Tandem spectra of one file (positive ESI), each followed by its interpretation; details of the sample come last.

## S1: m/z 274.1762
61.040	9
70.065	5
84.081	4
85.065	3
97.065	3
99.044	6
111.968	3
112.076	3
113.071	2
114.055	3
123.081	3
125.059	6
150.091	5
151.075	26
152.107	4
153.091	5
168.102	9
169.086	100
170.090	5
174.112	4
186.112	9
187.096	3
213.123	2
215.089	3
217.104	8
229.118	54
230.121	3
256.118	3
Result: Best formula C12H23N3O4 as [M+H]+; not identified further. Observed at 0.4 min.
Annotated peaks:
  229.118 = C10H17N2O4+ loss of C2H7N
  186.112 = C9H16NO3+ loss of C3H8N2O
  174.112 = C8H16NO3+ loss of C4H8N2O
  169.086 = C9H13O3+ loss of C3H11N3O
  168.102 = C9H14NO2+ loss of C3H10N2O2
  153.091 = C9H13O2+ loss of C3H11N3O2
  151.075 = C9H11O2+ loss of C3H13N3O2
  150.091 = C9H12NO+ loss of C3H12N2O3
  125.059 = C7H9O2+ loss of C5H15N3O2
  99.044 = C5H7O2+ loss of C7H17N3O2
  70.065 = C4H8N+

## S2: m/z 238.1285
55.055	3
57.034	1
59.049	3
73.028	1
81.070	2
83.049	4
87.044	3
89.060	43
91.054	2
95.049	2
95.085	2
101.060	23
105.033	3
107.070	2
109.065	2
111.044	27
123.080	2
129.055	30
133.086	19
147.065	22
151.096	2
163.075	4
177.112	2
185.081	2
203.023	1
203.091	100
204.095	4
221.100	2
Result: C9H20NO6+; most likely C9H16O6 as [M+NH4]+. No structure assigned. Confidence 0.99. Observed at 0.6 min.
Annotated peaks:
  203.091 = C9H15O5+ loss of H2O + NH3
  147.065 = C6H11O4+ loss of C3H9NO2
  133.086 = C6H13O3+ loss of C3H7NO3
  129.055 = C6H9O3+ loss of C3H11NO3
  111.044 = C6H7O2+ loss of C3H13NO4
  101.060 = C5H9O2+ loss of C4H11NO4
  89.060 = C4H9O2+ loss of C5H11NO4

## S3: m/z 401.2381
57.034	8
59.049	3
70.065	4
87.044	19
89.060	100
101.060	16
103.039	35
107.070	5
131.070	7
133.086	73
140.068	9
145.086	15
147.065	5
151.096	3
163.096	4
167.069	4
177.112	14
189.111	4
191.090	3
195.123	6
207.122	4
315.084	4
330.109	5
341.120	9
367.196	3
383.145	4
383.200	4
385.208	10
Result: C17H37O10+; most likely C17H36O10 as [M+H]+. No structure assigned. Confidence 0.96. Observed at 2.6 min.
Annotated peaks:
  385.208 = C16H33O10+ loss of CH4
  195.123 = C8H19O5+
  177.112 = C8H17O4+
  167.069 = C9H11O3+
  147.065 = C6H11O4+
  145.086 = C7H13O3+
  133.086 = C6H13O3+
  131.070 = C6H11O3+
  107.070 = C4H11O3+
  103.039 = C4H7O3+
  101.060 = C5H9O2+
  89.060 = C4H9O2+
  87.044 = C4H7O2+
  57.034 = C3H5O+

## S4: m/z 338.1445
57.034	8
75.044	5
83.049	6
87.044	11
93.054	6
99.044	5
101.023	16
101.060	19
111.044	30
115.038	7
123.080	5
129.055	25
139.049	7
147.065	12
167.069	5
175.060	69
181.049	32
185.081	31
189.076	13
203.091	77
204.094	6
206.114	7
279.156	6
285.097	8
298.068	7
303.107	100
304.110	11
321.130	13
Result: C13H24NO9+; most likely C13H20O9 as [M+NH4]+. No structure assigned. Confidence 0.98. Observed at 2.7 min.
Annotated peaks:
  303.107 = C13H19O8+ loss of H2O + NH3
  285.097 = C13H17O7+ loss of 2 H2O + NH3
  203.091 = C9H15O5+ loss of C4H9NO4
  189.076 = C8H13O5+ loss of C5H11NO4
  185.081 = C9H13O4+ loss of C4H11NO5
  181.049 = C9H9O4+ loss of C4H15NO5
  175.060 = C7H11O5+ loss of C6H13NO4
  167.069 = C9H11O3+ loss of C4H13NO6
  147.065 = C6H11O4+ loss of C7H13NO5
  129.055 = C6H9O3+
  123.080 = C8H11O+
  115.038 = C5H7O3+
  111.044 = C6H7O2+
  101.060 = C5H9O2+
  101.023 = C4H5O3+
  99.044 = C5H7O2+
  93.054 = C3H9O3+
  87.044 = C4H7O2+
  83.049 = C5H7O+
  75.044 = C3H7O2+
  57.034 = C3H5O+

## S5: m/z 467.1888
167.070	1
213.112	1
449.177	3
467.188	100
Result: C21H32NaO10+; most likely C21H32O10 as [M+Na]+. No structure assigned. Confidence 0.96. Observed at 2.7 min.
Annotated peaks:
  467.188 = precursor
  449.177 = C21H30NaO9+ loss of H2O
  213.112 = C11H17O4+
  167.070 = C9H11O3+

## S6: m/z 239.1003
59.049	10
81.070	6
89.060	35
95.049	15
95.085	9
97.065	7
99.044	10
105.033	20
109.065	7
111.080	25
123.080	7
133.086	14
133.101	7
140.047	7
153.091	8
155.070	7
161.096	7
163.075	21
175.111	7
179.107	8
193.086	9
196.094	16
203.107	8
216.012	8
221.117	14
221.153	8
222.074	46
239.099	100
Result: C9H16N2NaO4+; most likely C9H16N2O4 as [M+Na]+. No structure assigned. Another ion of the same compound would help confirm this. Confidence 0.90. Observed at 2.7 min.
Annotated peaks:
  239.099 = precursor
  222.074 = C9H13NNaO4+ loss of NH3
  196.094 = C8H15NNaO3+ loss of HNCO
  155.070 = C8H11O3+ loss of CH5N2NaO
  153.091 = C9H13O2+ loss of H3N2NaO2
  133.086 = C6H13O3+ loss of C3H3N2NaO
  123.080 = C8H11O+ loss of CH5N2NaO3
  111.080 = C7H11O+ loss of C2H5N2NaO3
  109.065 = C7H9O+ loss of C2H7N2NaO3
  105.033 = C7H5O+ loss of C2H11N2NaO3
  99.044 = C5H7O2+ loss of C4H9N2NaO2
  97.065 = C6H9O+ loss of C3H7N2NaO3
  95.085 = C7H11+ loss of C2H5N2NaO4
  95.049 = C6H7O+ loss of C3H9N2NaO3
  89.060 = C4H9O2+ loss of C5H7N2NaO2
  81.070 = C6H9+ loss of C3H7N2NaO4
  59.049 = C3H7O+ loss of C6H9N2NaO3

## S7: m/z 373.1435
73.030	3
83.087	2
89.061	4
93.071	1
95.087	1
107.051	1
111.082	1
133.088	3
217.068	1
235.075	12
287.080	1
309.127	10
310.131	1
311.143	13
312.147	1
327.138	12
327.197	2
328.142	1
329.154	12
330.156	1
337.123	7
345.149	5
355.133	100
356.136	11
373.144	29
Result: Precursor ion composition C24H21O4+; no structure assigned. Observed at 2.9 min.
Annotated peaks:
  373.144 = precursor
  355.133 = C24H19O3+ loss of H2O
  345.149 = C23H21O3+ loss of CO
  337.123 = C24H17O2+ loss of 2 H2O
  329.154 = C23H21O2+ loss of CO2
  327.138 = C23H19O2+ loss of CH2O2
  311.143 = C23H19O+ loss of CH2O3
  309.127 = C23H17O+ loss of CH2O2 + H2O
  235.075 = C16H11O2+ loss of C8H10O2

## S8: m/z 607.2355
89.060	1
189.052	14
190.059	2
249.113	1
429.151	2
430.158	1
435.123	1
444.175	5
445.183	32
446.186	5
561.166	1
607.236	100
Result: C28H40NaO13+; most likely C28H40O13 as [M+Na]+. No structure assigned. Confidence 0.96. Observed at 3.1 min.
Ranked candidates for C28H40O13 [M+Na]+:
  COc1cc(CC(CO)C(CO)Cc2cc(OC)c(OC3OC(CO)C(O)C(O)C3O)c(OC)c2)cc(OC)c1O (0.45)
  COCC(Cc1cc(OC)c(O)c(OC)c1)C(COC1OC(CO)C(O)C(O)C1O)Cc1cc(O)c(O)c(OC)c1 (0.04)
  COc1cc(CC(CO)C(COC2OC(CO)C(O)C(O)C2O)Cc2cc(OC)c(O)c(OC)c2)cc(OC)c1O (0.03)
  something else (0.48)
Annotated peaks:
  607.236 = precursor
  445.183 = C22H30NaO8+ loss of C6H10O5
  444.175 = C22H29NaO8+•
  429.151 = C21H26NaO8+ loss of C7H14O5
  189.052 = C9H10NaO3+

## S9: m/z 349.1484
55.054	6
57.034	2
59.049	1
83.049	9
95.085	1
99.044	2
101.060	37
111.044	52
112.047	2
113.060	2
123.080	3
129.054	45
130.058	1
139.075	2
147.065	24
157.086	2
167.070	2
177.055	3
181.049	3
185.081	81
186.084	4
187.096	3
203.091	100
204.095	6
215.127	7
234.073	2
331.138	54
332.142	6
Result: Tentative composition C15H25O9+. Another ion of the same compound would help confirm this. Confidence 0.75. Observed at 3.2 min.
Annotated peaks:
  331.138 = C15H23O8+ loss of H2O
  215.127 = C11H19O4+ loss of C4H6O5
  203.091 = C9H15O5+ loss of C6H10O4
  185.081 = C9H13O4+ loss of C6H12O5
  147.065 = C6H11O4+
  129.054 = C6H9O3+
  111.044 = C6H7O2+
  101.060 = C5H9O2+
  83.049 = C5H7O+
  55.054 = C4H7+

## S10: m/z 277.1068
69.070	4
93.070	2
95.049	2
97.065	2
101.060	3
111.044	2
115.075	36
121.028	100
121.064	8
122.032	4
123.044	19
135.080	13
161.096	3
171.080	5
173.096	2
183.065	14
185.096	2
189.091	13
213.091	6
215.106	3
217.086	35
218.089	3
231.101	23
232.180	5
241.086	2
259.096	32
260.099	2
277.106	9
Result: C15H17O5+; most likely C15H16O5 as [M+H]+. No structure assigned. Confidence 0.89. Observed at 3.7 min.
Annotated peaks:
  277.106 = precursor
  259.096 = C15H15O4+ loss of H2O
  231.101 = C14H15O3+ loss of CH2O2
  217.086 = C13H13O3+ loss of C2H4O2
  213.091 = C14H13O2+ loss of CH2O2 + H2O
  189.091 = C12H13O2+ loss of C3H4O3
  183.065 = C9H11O4+ loss of C6H6O
  171.080 = C12H11O+ loss of C3H6O4
  135.080 = C9H11O+ loss of C6H6O4
  123.044 = C7H7O2+ loss of C8H10O3
  121.064 = C8H9O+ loss of C7H8O4
  121.028 = C7H5O2+ loss of C8H12O3
  115.075 = C6H11O2+ loss of C9H6O3
  69.070 = C5H9+

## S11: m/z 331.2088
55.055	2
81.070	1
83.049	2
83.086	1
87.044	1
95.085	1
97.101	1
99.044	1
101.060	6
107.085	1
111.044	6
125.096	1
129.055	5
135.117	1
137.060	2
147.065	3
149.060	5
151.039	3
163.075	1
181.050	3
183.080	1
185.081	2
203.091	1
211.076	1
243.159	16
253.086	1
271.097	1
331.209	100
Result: C15H32NaO6+; most likely C15H32O6 as [M+Na]+. No structure assigned. Class: Organooxygen compounds. Another ion of the same compound would help confirm this. Confidence 0.91. Observed at 3.7 min.
Annotated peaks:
  331.209 = precursor
  243.159 = C13H23O4+ loss of C2H9NaO2
  147.065 = C6H11O4+ loss of C9H21NaO2
  137.060 = C8H9O2+ loss of C7H23NaO4
  135.117 = C10H15+ loss of C5H17NaO6
  129.055 = C6H9O3+
  125.096 = C8H13O+
  111.044 = C6H7O2+
  107.085 = C8H11+
  101.060 = C5H9O2+
  99.044 = C5H7O2+
  97.101 = C7H13+
  95.085 = C7H11+
  87.044 = C4H7O2+
  83.086 = C6H11+
  83.049 = C5H7O+
  81.070 = C6H9+
  55.055 = C4H7+

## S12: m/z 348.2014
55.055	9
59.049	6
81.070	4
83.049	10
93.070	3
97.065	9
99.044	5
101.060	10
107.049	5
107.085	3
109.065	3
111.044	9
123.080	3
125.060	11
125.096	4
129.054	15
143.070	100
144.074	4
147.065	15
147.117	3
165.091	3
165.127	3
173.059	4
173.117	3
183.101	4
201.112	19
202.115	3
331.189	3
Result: C16H30NO7+; most likely C16H26O7 as [M+NH4]+. No structure assigned. Confidence 0.92. Observed at 4.1 min.
Annotated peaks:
  201.112 = C10H17O4+ loss of C6H13NO3
  183.101 = C10H15O3+ loss of C6H15NO4
  173.059 = C11H9O2+ loss of C5H21NO5
  147.065 = C6H11O4+
  143.070 = C7H11O3+
  129.054 = C6H9O3+
  125.060 = C7H9O2+
  111.044 = C6H7O2+
  107.049 = C7H7O+
  101.060 = C5H9O2+
  99.044 = C5H7O2+
  97.065 = C6H9O+
  83.049 = C5H7O+
  81.070 = C6H9+
  59.049 = C3H7O+
  55.055 = C4H7+

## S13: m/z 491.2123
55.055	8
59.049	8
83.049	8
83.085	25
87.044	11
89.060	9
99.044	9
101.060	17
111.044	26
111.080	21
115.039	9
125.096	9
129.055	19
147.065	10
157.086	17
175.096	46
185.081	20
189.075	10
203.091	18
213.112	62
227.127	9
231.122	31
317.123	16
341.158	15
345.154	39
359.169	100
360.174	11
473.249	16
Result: Tentative composition C22H35O12+. Confidence 0.63. Observed at 4.3 min.
Annotated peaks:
  359.169 = C17H27O8+ loss of C5H8O4
  345.154 = C16H25O8+ loss of C6H10O4
  341.158 = C17H25O7+ loss of C5H10O5
  317.123 = C14H21O8+ loss of C8H14O4
  231.122 = C11H19O5+
  227.127 = C12H19O4+
  213.112 = C11H17O4+
  203.091 = C9H15O5+
  189.075 = C8H13O5+
  185.081 = C9H13O4+
  175.096 = C8H15O4+
  157.086 = C8H13O3+
  147.065 = C6H11O4+
  129.055 = C6H9O3+
  125.096 = C8H13O+
  115.039 = C5H7O3+
  111.080 = C7H11O+
  111.044 = C6H7O2+
  101.060 = C5H9O2+
  99.044 = C5H7O2+
  89.060 = C4H9O2+
  87.044 = C4H7O2+
  83.085 = C6H11+
  83.049 = C5H7O+
  59.049 = C3H7O+
  55.055 = C4H7+

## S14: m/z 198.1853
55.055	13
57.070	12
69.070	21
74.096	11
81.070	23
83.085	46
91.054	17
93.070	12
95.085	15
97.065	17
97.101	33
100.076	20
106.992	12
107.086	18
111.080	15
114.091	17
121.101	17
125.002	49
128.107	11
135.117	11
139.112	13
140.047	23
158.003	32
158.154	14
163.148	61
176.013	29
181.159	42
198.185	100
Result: Ion formula C12H24NO+; adduct and structure open. Confidence 0.99. Observed at 4.5 min.
Annotated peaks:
  198.185 = precursor
  181.159 = C12H21O+ loss of NH3
  163.148 = C12H19+ loss of H2O + NH3
  158.154 = C9H20NO+ loss of C3H4
  139.112 = C9H15O+ loss of C3H9N
  135.117 = C10H15+ loss of C2H9NO
  128.107 = C7H14NO+ loss of C5H10
  121.101 = C9H13+ loss of C3H11NO
  114.091 = C6H12NO+ loss of C6H12
  111.080 = C7H11O+ loss of C5H13N
  107.086 = C8H11+ loss of C4H13NO
  100.076 = C5H10NO+ loss of C7H14
  97.101 = C7H13+ loss of C5H11NO
  97.065 = C6H9O+ loss of C6H15N
  95.085 = C7H11+ loss of C5H13NO
  93.070 = C7H9+ loss of C5H15NO
  91.054 = C7H7+ loss of C5H17NO
  83.085 = C6H11+ loss of C6H13NO
  81.070 = C6H9+ loss of C6H15NO
  74.096 = C4H12N+ loss of C8H12O
  69.070 = C5H9+ loss of C7H15NO
  57.070 = C4H9+ loss of C8H15NO
  55.055 = C4H7+ loss of C8H17NO

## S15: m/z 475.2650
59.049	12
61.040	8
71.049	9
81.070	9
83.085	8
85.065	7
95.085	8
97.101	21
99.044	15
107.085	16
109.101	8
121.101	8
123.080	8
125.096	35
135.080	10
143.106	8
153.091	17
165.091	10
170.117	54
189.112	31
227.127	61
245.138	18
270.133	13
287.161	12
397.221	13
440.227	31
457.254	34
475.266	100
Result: Tentative composition C22H39N2O9+. Confidence 0.59. Observed at 4.7 min.
Annotated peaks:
  475.266 = precursor
  457.254 = C22H37N2O8+ loss of H2O
  440.227 = C22H34NO8+ loss of H2O + NH3
  397.221 = C21H33O7+ loss of CH6N2O2
  287.161 = C13H23N2O5+ loss of C9H16O4
  270.133 = C13H20NO5+
  245.138 = C12H21O5+
  227.127 = C12H19O4+
  189.112 = C9H17O4+
  170.117 = C9H16NO2+
  165.091 = C10H13O2+
  153.091 = C9H13O2+
  143.106 = C8H15O2+
  135.080 = C9H11O+
  125.096 = C8H13O+
  123.080 = C8H11O+
  121.101 = C9H13+
  109.101 = C8H13+
  107.085 = C8H11+
  99.044 = C5H7O2+
  97.101 = C7H13+
  95.085 = C7H11+
  85.065 = C5H9O+
  83.085 = C6H11+
  81.070 = C6H9+
  71.049 = C4H7O+
  59.049 = C3H7O+

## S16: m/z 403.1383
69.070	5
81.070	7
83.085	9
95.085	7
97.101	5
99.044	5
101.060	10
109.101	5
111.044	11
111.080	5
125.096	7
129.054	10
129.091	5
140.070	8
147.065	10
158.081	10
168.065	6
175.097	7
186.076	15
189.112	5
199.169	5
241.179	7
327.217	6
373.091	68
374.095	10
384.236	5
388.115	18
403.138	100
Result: C21H23O8+; most likely C21H22O8 as [M+H]+. No structure assigned. Confidence 1.00. Observed at 5.2 min.
Annotated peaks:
  403.138 = precursor
  388.115 = C20H20O8+•
  373.091 = C19H17O8+ loss of C2H6
  189.112 = C9H17O4+
  175.097 = C8H15O4+
  147.065 = C6H11O4+
  129.091 = C7H13O2+
  129.054 = C6H9O3+
  125.096 = C8H13O+
  111.080 = C7H11O+
  111.044 = C6H7O2+
  109.101 = C8H13+
  101.060 = C5H9O2+
  99.044 = C5H7O2+
  97.101 = C7H13+
  95.085 = C7H11+
  83.085 = C6H11+
  81.070 = C6H9+
  69.070 = C5H9+

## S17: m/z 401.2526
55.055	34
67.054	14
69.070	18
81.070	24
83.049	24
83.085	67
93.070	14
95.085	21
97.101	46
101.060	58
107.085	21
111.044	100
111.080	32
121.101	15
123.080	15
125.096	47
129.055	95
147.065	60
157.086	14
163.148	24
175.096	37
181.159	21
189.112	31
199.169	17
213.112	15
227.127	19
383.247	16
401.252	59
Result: Ion formula C21H37O7+; adduct and structure open. Confidence 0.95. Observed at 5.4 min.
Annotated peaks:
  401.252 = precursor
  227.127 = C12H19O4+ loss of C9H18O3
  213.112 = C11H17O4+ loss of C10H20O3
  199.169 = C12H23O2+
  189.112 = C9H17O4+
  181.159 = C12H21O+
  175.096 = C8H15O4+
  163.148 = C12H19+
  157.086 = C8H13O3+
  147.065 = C6H11O4+
  129.055 = C6H9O3+
  125.096 = C8H13O+
  123.080 = C8H11O+
  121.101 = C9H13+
  111.080 = C7H11O+
  111.044 = C6H7O2+
  107.085 = C8H11+
  101.060 = C5H9O2+
  97.101 = C7H13+
  95.085 = C7H11+
  93.070 = C7H9+
  83.085 = C6H11+
  83.049 = C5H7O+
  81.070 = C6H9+
  69.070 = C5H9+
  67.054 = C5H7+
  55.055 = C4H7+

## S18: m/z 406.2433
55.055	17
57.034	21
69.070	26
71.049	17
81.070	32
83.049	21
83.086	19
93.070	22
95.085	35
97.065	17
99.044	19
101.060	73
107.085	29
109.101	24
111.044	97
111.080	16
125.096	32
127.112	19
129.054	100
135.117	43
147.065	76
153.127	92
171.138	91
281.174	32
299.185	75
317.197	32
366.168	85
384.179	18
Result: C19H36NO8+; most likely C19H32O8 as [M+NH4]+. No structure assigned. Confidence 0.95. Observed at 5.5 min.
Annotated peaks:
  317.197 = C16H29O6+ loss of C3H7NO2
  299.185 = C16H27O5+ loss of C3H9NO3
  281.174 = C16H25O4+ loss of C3H11NO4
  171.138 = C10H19O2+
  153.127 = C10H17O+
  147.065 = C6H11O4+
  135.117 = C10H15+
  129.054 = C6H9O3+
  127.112 = C8H15O+
  125.096 = C8H13O+
  111.080 = C7H11O+
  111.044 = C6H7O2+
  109.101 = C8H13+
  107.085 = C8H11+
  101.060 = C5H9O2+
  99.044 = C5H7O2+
  97.065 = C6H9O+
  95.085 = C7H11+
  93.070 = C7H9+
  83.086 = C6H11+
  83.049 = C5H7O+
  81.070 = C6H9+
  71.049 = C4H7O+
  69.070 = C5H9+
  57.034 = C3H5O+
  55.055 = C4H7+

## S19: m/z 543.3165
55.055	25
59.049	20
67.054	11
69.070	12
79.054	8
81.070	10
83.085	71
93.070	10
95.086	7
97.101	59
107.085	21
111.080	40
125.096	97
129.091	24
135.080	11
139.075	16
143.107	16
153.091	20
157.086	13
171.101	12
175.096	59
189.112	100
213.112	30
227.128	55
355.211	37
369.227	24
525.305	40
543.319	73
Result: Tentative composition C28H47O10+. Confidence 0.88. Observed at 5.5 min.
Annotated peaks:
  543.319 = precursor
  525.305 = C28H45O9+ loss of H2O
  369.227 = C20H33O6+ loss of C8H14O4
  355.211 = C19H31O6+ loss of C9H16O4
  227.128 = C12H19O4+
  213.112 = C11H17O4+
  189.112 = C9H17O4+
  175.096 = C8H15O4+
  171.101 = C9H15O3+
  157.086 = C8H13O3+
  153.091 = C9H13O2+
  143.107 = C8H15O2+
  139.075 = C8H11O2+
  135.080 = C9H11O+
  129.091 = C7H13O2+
  125.096 = C8H13O+
  111.080 = C7H11O+
  107.085 = C8H11+
  97.101 = C7H13+
  95.086 = C7H11+
  93.070 = C7H9+
  83.085 = C6H11+
  81.070 = C6H9+
  79.054 = C6H7+
  69.070 = C5H9+
  67.054 = C5H7+
  59.049 = C3H7O+
  55.055 = C4H7+

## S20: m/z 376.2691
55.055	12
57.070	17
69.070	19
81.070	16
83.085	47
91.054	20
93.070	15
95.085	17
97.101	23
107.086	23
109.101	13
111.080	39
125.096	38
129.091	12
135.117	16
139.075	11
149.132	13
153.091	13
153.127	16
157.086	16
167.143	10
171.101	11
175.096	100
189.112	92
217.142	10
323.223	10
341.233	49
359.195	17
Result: C19H38NO6+; most likely C19H34O6 as [M+NH4]+. No structure assigned. Confidence 0.96. Observed at 5.9 min.
Annotated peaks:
  341.233 = C19H33O5+ loss of H2O + NH3
  189.112 = C9H17O4+ loss of C10H21NO2
  175.096 = C8H15O4+
  171.101 = C9H15O3+
  167.143 = C11H19O+
  157.086 = C8H13O3+
  153.127 = C10H17O+
  153.091 = C9H13O2+
  149.132 = C11H17+
  139.075 = C8H11O2+
  135.117 = C10H15+
  129.091 = C7H13O2+
  125.096 = C8H13O+
  111.080 = C7H11O+
  109.101 = C8H13+
  107.086 = C8H11+
  97.101 = C7H13+
  95.085 = C7H11+
  93.070 = C7H9+
  91.054 = C7H7+
  83.085 = C6H11+
  81.070 = C6H9+
  69.070 = C5H9+
  57.070 = C4H9+
  55.055 = C4H7+

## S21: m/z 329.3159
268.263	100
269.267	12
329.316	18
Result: C19H41N2O2+; most likely C19H40N2O2 as [M+H]+. No structure assigned. Confidence 0.91. Observed at 5.9 min.
Ranked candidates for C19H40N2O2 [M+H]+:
  N,N-dimethyl-3-(tetradecanoylamino)propan-1-amine oxide, CCCCCCCCCCCCCC(=O)NCCC[N+](C)(C)[O-] (0.46)
  something else (0.54)
Annotated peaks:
  329.316 = precursor
  268.263 = C17H34NO+ loss of C2H7NO

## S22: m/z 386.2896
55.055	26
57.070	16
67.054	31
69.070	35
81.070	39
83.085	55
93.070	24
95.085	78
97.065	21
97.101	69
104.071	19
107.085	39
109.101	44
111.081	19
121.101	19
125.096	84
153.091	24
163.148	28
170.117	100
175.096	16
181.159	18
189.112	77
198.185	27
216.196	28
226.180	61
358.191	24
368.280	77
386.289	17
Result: C21H40NO5+; most likely C21H39NO5 as [M+H]+. No structure assigned. Confidence 0.90. Observed at 5.9 min.
Annotated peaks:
  386.289 = precursor
  368.280 = C21H38NO4+ loss of H2O
  226.180 = C13H24NO2+ loss of C8H16O3
  216.196 = C12H26NO2+ loss of C9H14O3
  198.185 = C12H24NO+ loss of C9H16O4
  189.112 = C9H17O4+ loss of C12H23NO
  181.159 = C12H21O+
  175.096 = C8H15O4+
  170.117 = C9H16NO2+
  163.148 = C12H19+
  153.091 = C9H13O2+
  125.096 = C8H13O+
  121.101 = C9H13+
  111.081 = C7H11O+
  109.101 = C8H13+
  107.085 = C8H11+
  104.071 = C4H10NO2+
  97.101 = C7H13+
  97.065 = C6H9O+
  95.085 = C7H11+
  93.070 = C7H9+
  83.085 = C6H11+
  81.070 = C6H9+
  69.070 = C5H9+
  67.054 = C5H7+
  57.070 = C4H9+
  55.055 = C4H7+

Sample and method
Source given for the study: built environment
MS platform: Q Exactive
Extract: 50% ethanol
Method: C18 positive ESI Q Exactive Plus
Setting: research building
Material: plastic surface swab
Surface location: elevator_DoorClose
Dataset: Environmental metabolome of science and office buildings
